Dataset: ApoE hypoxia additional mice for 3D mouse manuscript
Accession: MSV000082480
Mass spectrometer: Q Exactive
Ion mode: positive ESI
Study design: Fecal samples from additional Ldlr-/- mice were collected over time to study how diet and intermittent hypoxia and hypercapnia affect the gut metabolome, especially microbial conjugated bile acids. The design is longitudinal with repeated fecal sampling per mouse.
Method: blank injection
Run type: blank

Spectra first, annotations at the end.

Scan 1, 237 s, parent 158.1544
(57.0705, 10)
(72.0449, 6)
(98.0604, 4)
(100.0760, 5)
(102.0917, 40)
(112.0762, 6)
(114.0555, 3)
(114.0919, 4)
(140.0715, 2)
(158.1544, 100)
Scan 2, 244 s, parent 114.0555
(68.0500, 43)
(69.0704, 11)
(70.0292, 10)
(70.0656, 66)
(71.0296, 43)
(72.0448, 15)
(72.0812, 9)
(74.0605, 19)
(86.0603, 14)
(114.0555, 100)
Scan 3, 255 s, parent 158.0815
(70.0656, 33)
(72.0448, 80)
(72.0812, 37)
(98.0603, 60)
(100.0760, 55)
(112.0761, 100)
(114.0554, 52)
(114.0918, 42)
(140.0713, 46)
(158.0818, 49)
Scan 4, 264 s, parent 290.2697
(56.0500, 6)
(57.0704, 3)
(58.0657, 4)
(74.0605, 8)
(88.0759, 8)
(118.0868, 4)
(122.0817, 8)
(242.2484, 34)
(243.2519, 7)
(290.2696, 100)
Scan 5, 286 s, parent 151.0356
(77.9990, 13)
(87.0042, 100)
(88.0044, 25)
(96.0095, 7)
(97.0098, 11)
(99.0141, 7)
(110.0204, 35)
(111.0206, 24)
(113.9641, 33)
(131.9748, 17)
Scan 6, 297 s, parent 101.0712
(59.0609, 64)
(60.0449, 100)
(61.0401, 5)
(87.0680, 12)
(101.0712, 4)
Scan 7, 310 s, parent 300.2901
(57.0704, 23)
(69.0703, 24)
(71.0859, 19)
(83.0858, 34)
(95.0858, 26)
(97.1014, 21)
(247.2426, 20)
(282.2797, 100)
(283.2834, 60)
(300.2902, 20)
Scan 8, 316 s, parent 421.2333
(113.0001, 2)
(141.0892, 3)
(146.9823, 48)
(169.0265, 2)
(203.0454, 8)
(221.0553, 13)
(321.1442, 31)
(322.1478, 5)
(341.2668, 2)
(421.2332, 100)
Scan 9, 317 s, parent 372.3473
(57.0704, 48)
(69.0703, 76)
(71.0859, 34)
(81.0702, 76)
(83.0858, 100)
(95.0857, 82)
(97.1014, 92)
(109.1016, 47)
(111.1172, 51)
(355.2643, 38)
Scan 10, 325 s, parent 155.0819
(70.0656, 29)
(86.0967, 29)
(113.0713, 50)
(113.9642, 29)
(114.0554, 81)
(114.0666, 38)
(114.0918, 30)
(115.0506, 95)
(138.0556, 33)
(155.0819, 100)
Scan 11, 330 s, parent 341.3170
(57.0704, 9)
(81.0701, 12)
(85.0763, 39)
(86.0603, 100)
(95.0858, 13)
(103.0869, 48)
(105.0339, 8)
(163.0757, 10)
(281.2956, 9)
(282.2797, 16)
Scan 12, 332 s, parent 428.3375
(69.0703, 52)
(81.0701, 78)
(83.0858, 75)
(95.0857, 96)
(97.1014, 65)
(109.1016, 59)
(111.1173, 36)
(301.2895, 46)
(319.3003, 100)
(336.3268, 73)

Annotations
1 (158.1544): Ion C9H20NO+, likely [M+H]+ of C9H19NO; structure open.
Chance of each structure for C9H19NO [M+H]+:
N,N-dibutylformamide, CCCCN(C=O)CCCC (0.11)
N-(2-methylpropyl)pentanamide, CCCCC(=O)NCC(C)C (0.04)
none of these (0.85)
Peak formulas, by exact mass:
m/z 158.1544 C9H20NO+ precursor
m/z 114.0919 C6H12NO+ (C3H8 lost)
m/z 102.0917 C5H12NO+ (C4H8 lost)
m/z 100.0760 C5H10NO+ (C4H10 lost)
m/z 72.0449 C3H6NO+ (C6H14 lost)
m/z 57.0705 C4H9+
2 (114.0555): Ion formula C5H8NO2+; adduct and structure open. May be an in-source fragment.
Peak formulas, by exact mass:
m/z 114.0555 C5H8NO2+ precursor
m/z 86.0603 C4H8NO+ (CO lost)
m/z 72.0448 C3H6NO+ (C2H2O lost)
m/z 70.0656 C4H8N+ (CO2 lost)
m/z 70.0292 C3H4NO+ (C2H4O lost)
m/z 68.0500 C4H6N+ (CH2O2 lost)
3 (158.0815): Ion C7H12NO3+, likely [M+H]+ of C7H11NO3; structure open.
Chance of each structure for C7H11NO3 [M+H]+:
2-[[(E)-pent-2-enoyl]amino]acetic acid, CCC=CC(=O)NCC(=O)O (in silico) (0.12)
N,N-bis(2-oxopropyl)formamide, CC(=O)CN(C=O)CC(C)=O (0.07)
none of these (0.81)
Peak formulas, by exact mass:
m/z 158.0818 C7H12NO3+ precursor
m/z 140.0713 C7H10NO2+ (H2O lost)
m/z 114.0918 C6H12NO+ (CO2 lost)
m/z 114.0554 C5H8NO2+ (C2H4O lost)
m/z 112.0761 C6H10NO+ (CH2O2 lost)
m/z 100.0760 C5H10NO+ (C2H2O2 lost)
m/z 98.0603 C5H8NO+ (C2H4O2 lost)
m/z 72.0812 C4H10N+ (C3H2O3 lost)
m/z 72.0448 C3H6NO+ (C4H6O2 lost)
m/z 70.0656 C4H8N+ (C3H4O3 lost)
4 (290.2697): Ion C16H36NO3+, likely [M+H]+ of C16H35NO3; structure open. Likely class: Organonitrogen compounds. Estimated probability 0.90.
Chance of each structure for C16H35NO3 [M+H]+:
N,N-bis(2-hydroxyethyl)dodecan-1-amine oxide, CCCCCCCCCCCC[N+]([O-])(CCO)CCO (0.49)
none of these (0.51)
Peak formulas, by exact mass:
m/z 290.2696 C16H36NO3+ precursor
m/z 242.2484 C15H32NO+ (CH4O2 lost)
m/z 122.0817 C4H12NO3+
m/z 118.0868 C5H12NO2+
m/z 88.0759 C4H10NO+
m/z 74.0605 C3H8NO+
m/z 58.0657 C3H8N+
m/z 57.0704 C4H9+
m/z 56.0500 C3H6N+
5 (151.0356): No annotation.
6 (101.0712): Ion formula C4H9N2O+; adduct and structure open. Estimated probability 1.00.
Peak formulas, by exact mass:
m/z 101.0712 C4H9N2O+ precursor
m/z 60.0449 C2H6NO+ (C2H3N lost)
m/z 59.0609 C2H7N2+ (C2H2O lost)
7 (300.2901): Ion formula C18H38NO2+; adduct and structure open. Estimated probability 1.00.
Peak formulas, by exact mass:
m/z 300.2902 C18H38NO2+ precursor
m/z 282.2797 C18H36NO+ (H2O lost)
m/z 247.2426 C18H31+ (2 H2O + NH3 lost)
m/z 97.1014 C7H13+
m/z 95.0858 C7H11+
m/z 83.0858 C6H11+
m/z 71.0859 C5H11+
m/z 69.0703 C5H9+
m/z 57.0704 C4H9+
8 (421.2333): Ion C18H39NaO7P+, likely [M+Na]+ of C18H39O7P; structure open. Likely class: Organic phosphoric acids and derivatives. Estimated probability 0.99.
Chance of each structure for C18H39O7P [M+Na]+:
Tri(butoxyethyl)phosphate, CCCCOCCOP(=O)(OCCOCCCC)OCCOCCCC (0.17)
none of these (0.83)
Peak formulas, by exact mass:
m/z 421.2332 C18H39NaO7P+ precursor
m/z 341.2668 C18H38NaO4+ (HPO3 lost)
m/z 321.1442 C12H27NaO6P+
m/z 221.0553 C6H15NaO5P+
m/z 203.0454 C6H13NaO4P+
m/z 146.9823 C2H5NaO4P+
m/z 141.0892 C6H14NaO2+
9 (372.3473): Ion formula C22H46NO3+; adduct and structure open. Estimated probability 0.99.
Peak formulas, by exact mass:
m/z 111.1172 C8H15+
m/z 109.1016 C8H13+
m/z 97.1014 C7H13+
m/z 95.0857 C7H11+
m/z 83.0858 C6H11+
m/z 81.0702 C6H9+
m/z 71.0859 C5H11+
m/z 69.0703 C5H9+
m/z 57.0704 C4H9+
10 (155.0819): Ion formula C7H11N2O2+; adduct and structure open. Estimated probability 0.99.
Peak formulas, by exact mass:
m/z 155.0819 C7H11N2O2+ precursor
m/z 138.0556 C7H8NO2+ (NH3 lost)
m/z 115.0506 C4H7N2O2+ (C3H4 lost)
m/z 114.0554 C5H8NO2+ (C2H3N lost)
m/z 113.0713 C5H9N2O+ (C2H2O lost)
m/z 70.0656 C4H8N+ (C3H3NO2 lost)
11 (341.3170): Ion C20H41N2O2+, likely [M+H]+ of C20H40N2O2; structure open. Estimated probability 0.94.
Chance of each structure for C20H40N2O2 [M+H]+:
CCCCCCCCCCCCCCCC(=O)NCCNC(C)=O (in silico) (0.20)
none of these (0.80)
Peak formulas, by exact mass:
m/z 282.2797 C18H36NO+ (C2H5NO lost)
m/z 281.2956 C18H37N2+ (C2H4O2 lost)
m/z 105.0339 C7H5O+
m/z 103.0869 C4H11N2O+
m/z 95.0858 C7H11+
m/z 86.0603 C4H8NO+
m/z 85.0763 C4H9N2+
m/z 81.0701 C6H9+
m/z 57.0704 C4H9+
12 (428.3375): Ion formula C24H46NO5+; adduct and structure open.
Peak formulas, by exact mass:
m/z 336.3268 C22H42NO+ (C2H4O4 lost)
m/z 319.3003 C22H39O+
m/z 301.2895 C22H37+
m/z 111.1173 C8H15+
m/z 109.1016 C8H13+
m/z 97.1014 C7H13+
m/z 95.0857 C7H11+
m/z 83.0858 C6H11+
m/z 81.0701 C6H9+
m/z 69.0703 C5H9+
